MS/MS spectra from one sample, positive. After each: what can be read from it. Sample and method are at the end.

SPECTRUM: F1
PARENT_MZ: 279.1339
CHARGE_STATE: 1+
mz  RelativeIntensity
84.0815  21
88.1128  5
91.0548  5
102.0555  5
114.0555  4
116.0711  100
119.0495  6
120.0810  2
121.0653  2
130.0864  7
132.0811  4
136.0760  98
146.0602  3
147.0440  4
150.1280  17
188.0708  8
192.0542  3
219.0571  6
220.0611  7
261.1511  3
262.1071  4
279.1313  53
Level 3: C14H18N2O4 | [M+H]+ | tyrosyl-proline or isomer | NC(Cc1ccc(O)cc1)C(=O)N1CCCC1C(=O)O. (Organic acids and derivatives / Carboxylic acids and derivatives). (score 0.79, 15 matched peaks). RT 2.0 min.

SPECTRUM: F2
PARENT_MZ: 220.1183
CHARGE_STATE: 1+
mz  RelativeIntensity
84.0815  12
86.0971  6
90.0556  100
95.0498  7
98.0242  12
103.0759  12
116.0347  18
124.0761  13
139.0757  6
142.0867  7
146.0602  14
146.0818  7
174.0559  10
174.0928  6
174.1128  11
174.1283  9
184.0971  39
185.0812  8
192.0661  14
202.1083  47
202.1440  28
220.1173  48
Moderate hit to pantothenic acid, CC(C)(CO)C(O)C(=O)NCCC(=O)O; C9H17NO5 as [M+H]+. The formula is firmer than the structure. Belongs to Organic oxygen compounds > Organooxygen compounds. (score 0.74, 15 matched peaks). RT 2.0 min.

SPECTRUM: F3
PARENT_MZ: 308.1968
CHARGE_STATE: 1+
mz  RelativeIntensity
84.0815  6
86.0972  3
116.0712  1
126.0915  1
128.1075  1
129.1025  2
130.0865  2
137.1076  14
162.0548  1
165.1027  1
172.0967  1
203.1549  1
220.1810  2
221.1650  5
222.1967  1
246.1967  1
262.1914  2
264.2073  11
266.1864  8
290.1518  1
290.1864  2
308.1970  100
Fragments: 266.1864 C14H24N3O2+, 264.2073 C15H26N3O+, 137.1076 C8H13N2+. Ion C16H26N3O3+, likely [M+H]+ of C16H25N3O3; structure open. Class: Carboxylic acids and derivatives. Estimated probability 0.94. RT 2.0 min.
Structure candidates for C16H25N3O3 [M+H]+, most likely first: 0.15 CC(=O)NC(CCCCNCCCc1cccnc1)C(=O)O (in silico); 0.03 CC(=O)NC(CCCCN=c1cc(C)n(C)c(C)c1)C(=O)O (in silico); 0.82 something else

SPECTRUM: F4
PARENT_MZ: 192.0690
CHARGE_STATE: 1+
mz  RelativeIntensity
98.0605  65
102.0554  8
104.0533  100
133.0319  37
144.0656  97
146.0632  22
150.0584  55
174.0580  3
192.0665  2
Fragment formulas: 150.0584 C5H12NO2S+, 146.0632 C6H12NOS+, 144.0656 C6H10NO3+, 133.0319 C5H9O2S+, 104.0533 C4H10NS+, 98.0605 C5H8NO+. Putatively N-acetyl-dl-methionine (C7H13NO3S, [M+H]+): CSCCC(NC(C)=O)C(=O)O Alternative with the same formula: CCCC(=O)NC(CS)C(=O)O. (Organic acids and derivatives / Carboxylic acids and derivatives). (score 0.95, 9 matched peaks). RT 2.0 min.

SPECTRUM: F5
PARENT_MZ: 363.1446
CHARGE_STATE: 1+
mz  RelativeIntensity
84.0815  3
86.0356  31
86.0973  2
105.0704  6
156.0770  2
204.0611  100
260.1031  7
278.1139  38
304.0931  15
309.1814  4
No confident match or formula. RT 2.0 min.

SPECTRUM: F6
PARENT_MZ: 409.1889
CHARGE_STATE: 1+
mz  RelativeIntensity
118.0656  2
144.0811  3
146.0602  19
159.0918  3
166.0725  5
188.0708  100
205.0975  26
Ion formula C22H25N4O4+; adduct and structure open. Class: Indoles and derivatives. Estimated probability 0.99. RT 2.0 min.
Structure candidates for C11H12N2O2 [2M+H]+, most likely first: 0.30 Tryptophan, NC(Cc1c[nH]c2ccccc12)C(=O)O; 0.70 something else

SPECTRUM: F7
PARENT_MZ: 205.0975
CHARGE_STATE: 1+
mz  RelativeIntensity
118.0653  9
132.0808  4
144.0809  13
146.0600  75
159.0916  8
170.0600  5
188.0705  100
[M+H]+, C11H12N2O2, NC(Cc1c[nH]c2ccccc12)C(=O)O, Tryptophan [level 2] The isomer O=C(O)CNCc1c[nH]c2ccccc12 fits about as well. Compound class: Organoheterocyclic compounds / Indoles and derivatives. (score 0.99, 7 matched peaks). RT 2.0 min.

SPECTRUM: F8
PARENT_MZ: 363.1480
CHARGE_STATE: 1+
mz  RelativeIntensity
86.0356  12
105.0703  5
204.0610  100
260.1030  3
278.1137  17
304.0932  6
No confident match or formula. RT 2.0 min.

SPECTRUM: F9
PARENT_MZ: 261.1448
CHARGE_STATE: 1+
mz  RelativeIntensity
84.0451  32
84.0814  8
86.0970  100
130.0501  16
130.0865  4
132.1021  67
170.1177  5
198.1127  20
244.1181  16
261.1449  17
[M+H]+ of gamma-Glutamylleucine (C11H20N2O5); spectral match. C(CC(N)C(=O)O)C(=O)NC(CC(C)C)C(=O)O Stereochemistry is not determined. (Carboxylic acids and derivatives). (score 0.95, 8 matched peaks). RT 1.9 min.

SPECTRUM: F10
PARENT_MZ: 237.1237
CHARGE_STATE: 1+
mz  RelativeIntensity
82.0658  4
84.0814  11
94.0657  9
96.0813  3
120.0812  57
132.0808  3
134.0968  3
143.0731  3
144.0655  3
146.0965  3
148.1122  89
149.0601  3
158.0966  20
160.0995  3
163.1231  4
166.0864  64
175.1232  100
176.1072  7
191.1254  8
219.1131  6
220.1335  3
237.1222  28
Ion formula C12H17N2O3+; adduct and structure open. Estimated probability 0.96. RT 1.9 min.

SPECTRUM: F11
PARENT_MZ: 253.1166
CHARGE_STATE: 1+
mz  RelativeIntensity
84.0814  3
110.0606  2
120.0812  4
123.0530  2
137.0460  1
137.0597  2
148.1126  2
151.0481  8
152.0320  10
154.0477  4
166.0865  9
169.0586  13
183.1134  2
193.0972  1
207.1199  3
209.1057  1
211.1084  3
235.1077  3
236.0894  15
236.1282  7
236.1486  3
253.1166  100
Fragment formulas: 236.0894 C10H15NNaO4+, 169.0586 C5H10N2NaO3+. Ion C10H18N2NaO4+, likely [M+Na]+ of C10H18N2O4; structure open. Class: Carboxylic acids and derivatives. Estimated probability 0.99. RT 2.0 min.
Structure candidates for C10H18N2O4 [M+Na]+, most likely first: 0.30 isovalerylglutamine, CC(C)CC(=O)NC(CCC(N)=O)C(=O)O; 0.10 valerylglutamine, CCCCC(=O)NC(CCC(N)=O)C(=O)O; 0.03 5-amino-2-(2-methylbutanoylamino)-5-oxopentanoic acid, CCC(C)C(=O)NC(CCC(N)=O)C(=O)O (in silico); 0.57 something else

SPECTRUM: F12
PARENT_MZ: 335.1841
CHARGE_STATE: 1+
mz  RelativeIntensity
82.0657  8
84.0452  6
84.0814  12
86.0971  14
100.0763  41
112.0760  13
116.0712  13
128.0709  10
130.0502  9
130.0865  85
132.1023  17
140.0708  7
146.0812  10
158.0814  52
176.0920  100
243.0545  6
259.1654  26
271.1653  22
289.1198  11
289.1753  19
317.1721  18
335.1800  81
Ion C14H27N2O7+, likely [M+H]+ of C14H26N2O7; structure open. Class: Carboxylic acids and derivatives. Estimated probability 0.98. RT 2.0 min.

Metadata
Organism or sample type: Mus musculus
MS platform: Q Exactive
Preparation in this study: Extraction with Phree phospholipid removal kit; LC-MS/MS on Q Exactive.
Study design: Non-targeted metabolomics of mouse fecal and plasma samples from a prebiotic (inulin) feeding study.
Material: feces
Treatment: inulin prebiotic
Extract: Phree phospholipid removal kit
Data set: Plasma and Fecal Samples
